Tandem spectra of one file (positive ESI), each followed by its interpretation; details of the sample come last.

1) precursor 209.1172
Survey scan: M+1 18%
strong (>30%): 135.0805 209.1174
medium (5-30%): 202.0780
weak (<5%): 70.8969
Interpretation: Composition C12H17O3+; not identified further. Eluted at 15 s. Energy setting: 23.
Chance of each structure for C12H16O3 [M+H]+: ethyl 2-(4-methoxyphenyl)propanoate, CCOC(=O)C(C)c1ccc(OC)cc1 0.15; other 0.85

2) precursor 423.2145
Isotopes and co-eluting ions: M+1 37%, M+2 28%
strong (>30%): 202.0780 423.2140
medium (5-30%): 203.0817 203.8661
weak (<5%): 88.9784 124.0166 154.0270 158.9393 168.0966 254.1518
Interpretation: Unassigned. Eluted at 16 s. Energy setting: 23.

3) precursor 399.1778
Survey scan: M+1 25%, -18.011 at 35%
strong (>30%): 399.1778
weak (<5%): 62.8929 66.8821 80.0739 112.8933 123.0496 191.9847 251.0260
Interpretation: Not annotated. Eluted at 25 s. Energy setting: 23.

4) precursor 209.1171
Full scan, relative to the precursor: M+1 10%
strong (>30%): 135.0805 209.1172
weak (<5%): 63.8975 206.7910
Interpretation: Composition C12H17O3+; not identified further. Eluted at 38 s. Energy setting: 23.

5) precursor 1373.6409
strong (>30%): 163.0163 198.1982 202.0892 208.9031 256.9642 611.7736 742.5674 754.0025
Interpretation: Not annotated. Eluted at 56 s. Energy setting: 23.

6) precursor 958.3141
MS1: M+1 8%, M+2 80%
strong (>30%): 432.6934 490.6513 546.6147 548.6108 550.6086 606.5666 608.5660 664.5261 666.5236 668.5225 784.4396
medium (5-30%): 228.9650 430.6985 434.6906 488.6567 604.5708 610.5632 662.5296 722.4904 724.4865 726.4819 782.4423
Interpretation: No annotation. Eluted at 87 s. Energy setting: 23.

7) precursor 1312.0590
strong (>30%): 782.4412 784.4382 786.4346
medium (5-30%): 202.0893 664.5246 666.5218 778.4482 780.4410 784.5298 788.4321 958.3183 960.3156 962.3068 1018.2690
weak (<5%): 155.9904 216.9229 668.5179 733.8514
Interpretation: Unassigned. Eluted at 100 s. Energy setting: 23.

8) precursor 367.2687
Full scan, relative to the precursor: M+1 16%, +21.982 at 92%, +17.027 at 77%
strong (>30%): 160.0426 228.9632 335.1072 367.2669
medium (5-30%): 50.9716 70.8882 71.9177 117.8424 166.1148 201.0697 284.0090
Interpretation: Not annotated. Eluted at 101 s. Energy setting: 23.

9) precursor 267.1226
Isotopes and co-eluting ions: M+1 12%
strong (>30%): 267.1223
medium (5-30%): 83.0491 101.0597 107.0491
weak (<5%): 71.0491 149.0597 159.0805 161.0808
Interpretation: Composition C14H19O5+; not identified further. Eluted at 118 s. Energy setting: 23.

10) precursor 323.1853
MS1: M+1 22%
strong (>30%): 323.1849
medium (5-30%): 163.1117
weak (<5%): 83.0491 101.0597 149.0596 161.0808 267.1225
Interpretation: Tentative composition C18H27O5+. Eluted at 119 s. Energy setting: 23.

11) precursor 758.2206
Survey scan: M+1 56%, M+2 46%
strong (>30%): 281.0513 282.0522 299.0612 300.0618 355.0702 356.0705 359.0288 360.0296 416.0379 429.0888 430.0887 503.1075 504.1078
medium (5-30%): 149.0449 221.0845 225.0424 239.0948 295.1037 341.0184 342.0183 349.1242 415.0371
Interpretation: No confident match or formula. Eluted at 120 s. Energy setting: 23.

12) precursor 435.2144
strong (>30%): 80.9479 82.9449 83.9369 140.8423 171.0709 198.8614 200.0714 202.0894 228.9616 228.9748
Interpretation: Not annotated. Eluted at 122 s. Energy setting: 23.

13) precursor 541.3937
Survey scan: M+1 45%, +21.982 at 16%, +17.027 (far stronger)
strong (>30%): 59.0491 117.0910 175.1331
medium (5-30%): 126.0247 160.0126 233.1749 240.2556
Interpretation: C27H56O10, seen as [M+H]+; assigned to PPG (9), CC(O)COC(C)COC(C)COC(C)COC(C)COC(C)COC(C)COC(C)COC(C)CO. Class: Organooxygen compounds. Eluted at 124 s. Energy setting: 23.
Chance of each structure for C27H56O10 [M+H]+: PPG (9), CC(O)COC(C)COC(C)COC(C)COC(C)COC(C)COC(C)COC(C)COC(C)CO 0.91; other 0.09

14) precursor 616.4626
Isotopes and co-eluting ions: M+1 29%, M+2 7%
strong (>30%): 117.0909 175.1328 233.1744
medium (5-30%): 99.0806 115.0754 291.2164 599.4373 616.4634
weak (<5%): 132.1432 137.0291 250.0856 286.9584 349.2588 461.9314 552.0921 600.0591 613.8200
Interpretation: PPG (10), CC(O)COC(C)COC(C)COC(C)COC(C)COC(C)COC(C)COC(C)COC(C)COC(C)CO or a close isomer (C30H62O11, [M+NH4]+). Class: Organooxygen compounds. Eluted at 135 s. Energy setting: 23.
Chance of each structure for C30H62O11 [M+NH4]+: PPG (10), CC(O)COC(C)COC(C)COC(C)COC(C)COC(C)COC(C)COC(C)COC(C)COC(C)CO 0.47; CC(O)COC(C)COC(C)COC(C)COC(C)COCC(C)OCC(C)OCC(C)OCC(C)OCC(C)O 0.10; other 0.43

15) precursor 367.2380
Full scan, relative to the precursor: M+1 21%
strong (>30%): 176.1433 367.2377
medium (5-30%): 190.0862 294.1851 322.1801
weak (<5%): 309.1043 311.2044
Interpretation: C23H30N2O2, seen as [M+H]+; assigned to 2-Benzyl-2-dimethylamino-1-(4-morpholinophenyl)-1-butanone, CCC(Cc1ccccc1)(C(=O)c1ccc(N2CCOCC2)cc1)N(C)C. Eluted at 145 s. Energy setting: 23.
Chance of each structure for C23H30N2O2 [M+H]+: 2-Benzyl-2-dimethylamino-1-(4-morpholinophenyl)-1-butanone, CCC(Cc1ccccc1)(C(=O)c1ccc(N2CCOCC2)cc1)N(C)C 0.93; other 0.07

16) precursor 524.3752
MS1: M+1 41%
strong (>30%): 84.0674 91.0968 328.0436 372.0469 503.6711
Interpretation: No confident match or formula. Eluted at 151 s. Energy setting: 23.

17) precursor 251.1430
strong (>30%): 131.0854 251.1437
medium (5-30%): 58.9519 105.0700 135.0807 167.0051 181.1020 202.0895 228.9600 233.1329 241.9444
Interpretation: Composition C18H19O+; not identified further. Eluted at 181 s. Energy setting: 23.

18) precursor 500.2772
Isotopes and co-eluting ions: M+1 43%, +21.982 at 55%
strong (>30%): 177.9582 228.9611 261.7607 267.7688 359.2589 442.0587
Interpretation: LPE 20:5, C25H42NO7P, [M+H]+; lysophosphatidylethanolamine by its class-specific fragments. Eluted at 190 s. Energy setting: 23.

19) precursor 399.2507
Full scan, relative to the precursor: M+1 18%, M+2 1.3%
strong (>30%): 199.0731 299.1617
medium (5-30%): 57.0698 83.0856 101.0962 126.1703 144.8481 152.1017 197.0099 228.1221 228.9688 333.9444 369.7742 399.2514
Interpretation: C18H39O7P, seen as [M+H]+. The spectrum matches Tri(butoxyethyl)phosphate, CCCCOCCOP(=O)(OCCOCCCC)OCCOCCCC (MSI level 2). Class: Organic phosphoric acids and derivatives. Eluted at 200 s. Energy setting: 23.

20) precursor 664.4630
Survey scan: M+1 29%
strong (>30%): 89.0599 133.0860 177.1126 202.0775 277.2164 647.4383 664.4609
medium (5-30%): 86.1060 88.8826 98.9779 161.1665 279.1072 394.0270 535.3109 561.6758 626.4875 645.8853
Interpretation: Ion C34H66NO11+, likely [M+NH4]+ of C34H62O11; structure open. Eluted at 203 s. Energy setting: 23.
Chance of each structure for C34H62O11 [M+NH4]+: Oxtoxynol-10, CC(C)(C)CC(C)(C)c1ccc(OCCOCCOCCOCCOCCOCCOCCOCCOCCOCCO)cc1 0.50; CCCCCC(C)(C)c1ccc(OCCOCCOCCOCCOCCOCCOCCOCCOCCOCCO)cc1 0.04; other 0.46

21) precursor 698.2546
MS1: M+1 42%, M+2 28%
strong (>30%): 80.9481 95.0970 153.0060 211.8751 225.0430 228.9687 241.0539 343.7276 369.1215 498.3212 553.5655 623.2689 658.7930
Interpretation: No confident match or formula. Eluted at 225 s. Energy setting: 23.

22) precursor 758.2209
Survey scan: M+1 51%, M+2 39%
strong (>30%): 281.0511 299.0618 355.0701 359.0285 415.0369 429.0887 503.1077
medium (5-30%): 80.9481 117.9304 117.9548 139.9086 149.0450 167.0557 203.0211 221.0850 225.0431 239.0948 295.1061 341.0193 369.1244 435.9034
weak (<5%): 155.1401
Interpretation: No annotation. Eluted at 238 s. Energy setting: 23.

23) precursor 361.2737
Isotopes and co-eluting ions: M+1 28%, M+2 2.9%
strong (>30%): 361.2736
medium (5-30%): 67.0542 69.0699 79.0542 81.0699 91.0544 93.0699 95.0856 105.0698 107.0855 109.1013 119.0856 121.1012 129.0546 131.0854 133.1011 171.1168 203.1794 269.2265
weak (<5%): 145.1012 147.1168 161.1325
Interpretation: Composition C23H37O3+; not identified further. Eluted at 255 s. Energy setting: 23.

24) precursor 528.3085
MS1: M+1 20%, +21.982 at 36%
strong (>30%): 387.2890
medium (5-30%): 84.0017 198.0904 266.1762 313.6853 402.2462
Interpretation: Lipid: LPE 22:5 (C27H46NO7P, [M+H]+). Eluted at 256 s. Energy setting: 23.

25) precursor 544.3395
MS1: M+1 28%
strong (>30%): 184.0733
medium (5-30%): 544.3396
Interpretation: lysophosphatidylcholine; LPC 20:4; C28H50NO7P; [M+H]+. Double-bond position and branching are not determined. Eluted at 259 s. Energy setting: 23.

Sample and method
Organism: Homo sapiens
MS platform: Thermo Orbitrap Exploris 240
Run details: strain: HFF-hTERT fibroblasts; time: 72 hours post infection; material: cultured fibroblast cells; treatment: HCMV infection (TB40/E-GFP); sample source: Primary human fibroblast cells (HFF)
Dataset: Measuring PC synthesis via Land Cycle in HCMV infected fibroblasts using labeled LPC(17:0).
